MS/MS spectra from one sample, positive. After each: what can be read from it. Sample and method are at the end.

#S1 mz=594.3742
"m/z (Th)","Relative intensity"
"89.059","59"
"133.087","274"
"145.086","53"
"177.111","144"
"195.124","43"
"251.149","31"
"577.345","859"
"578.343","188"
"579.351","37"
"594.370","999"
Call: Composition C25H56NO14+; not identified further. Confidence 0.96. Eluted at 165 s.
Peak assignments: m/z 594.370 C25H56NO14+ precursor; m/z 578.343 C24H52NO14+; m/z 577.345 C25H53O14+; m/z 195.124 C8H19O5+; m/z 177.111 C8H17O4+; m/z 145.086 C7H13O3+; m/z 133.087 C6H13O3+; m/z 89.059 C4H9O2+

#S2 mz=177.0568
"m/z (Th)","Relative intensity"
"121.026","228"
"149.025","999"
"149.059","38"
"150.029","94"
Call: Composition C10H9O3+; not identified further. Confidence 1.00. Eluted at 281 s.
Peak assignments: m/z 149.025 C8H5O3+
Possible structures for C10H10O4 [M+H-H2O]+ (probability): Monoethyl phthalate, CCOC(=O)c1ccccc1C(=O)O, p=0.35; something else, p=0.65

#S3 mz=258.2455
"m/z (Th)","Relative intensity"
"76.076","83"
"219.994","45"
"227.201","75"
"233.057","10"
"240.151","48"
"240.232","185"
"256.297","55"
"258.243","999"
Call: Likely formula C15H31NO2 ([M+H]+, ion C15H32NO2+). Likely class: Fatty Acyls. Confidence 0.91. Eluted at 342 s.
Peak assignments: m/z 258.243 C15H32NO2+ precursor; m/z 240.232 C15H30NO+; m/z 227.201 C14H27O2+; m/z 76.076 C3H10NO+
Possible structures for C15H31NO2 [M+H]+ (probability): N-(2-hydroxyethyl)-N-methyldodecanamide, CCCCCCCCCCCC(=O)N(C)CCO, p=0.48; Lauric isopropanolamide, CCCCCCCCCCCC(=O)NCC(C)O, p=0.07; something else, p=0.45

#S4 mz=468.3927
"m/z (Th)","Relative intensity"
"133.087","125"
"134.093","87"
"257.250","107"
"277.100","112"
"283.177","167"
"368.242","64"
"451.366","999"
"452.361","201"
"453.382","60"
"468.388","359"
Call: Composition C24H54NO7+; not identified further. Confidence 0.97. Eluted at 400 s.
Peak assignments: m/z 468.388 C24H54NO7+ precursor; m/z 452.361 C23H50NO7+; m/z 451.366 C24H51O7+; m/z 283.177 C12H27O7+; m/z 257.250 C16H33O2+

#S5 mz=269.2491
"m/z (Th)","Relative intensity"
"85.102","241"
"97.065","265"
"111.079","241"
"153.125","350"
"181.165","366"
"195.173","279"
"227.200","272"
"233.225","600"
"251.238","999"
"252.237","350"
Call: Composition C17H33O2+; not identified further. Confidence 0.92. Eluted at 445 s.
Peak assignments: m/z 251.238 C17H31O+; m/z 233.225 C17H29+; m/z 227.200 C14H27O2+; m/z 195.173 C13H23O+; m/z 111.079 C7H11O+; m/z 97.065 C6H9O+; m/z 85.102 C6H13+

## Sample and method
Organism or sample type: Homo sapiens
Instrument: maXis
Study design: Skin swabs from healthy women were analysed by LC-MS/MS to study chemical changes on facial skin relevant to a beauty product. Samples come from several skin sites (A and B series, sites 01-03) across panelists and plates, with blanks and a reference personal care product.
Method: C18 reverse phase, ESI positive, maXis
Material: facial skin swab
Clinical group: healthy
Extract: ethanol-water 1:1
Dataset: Shiseido skin samples
Keywords: skin, beauty products
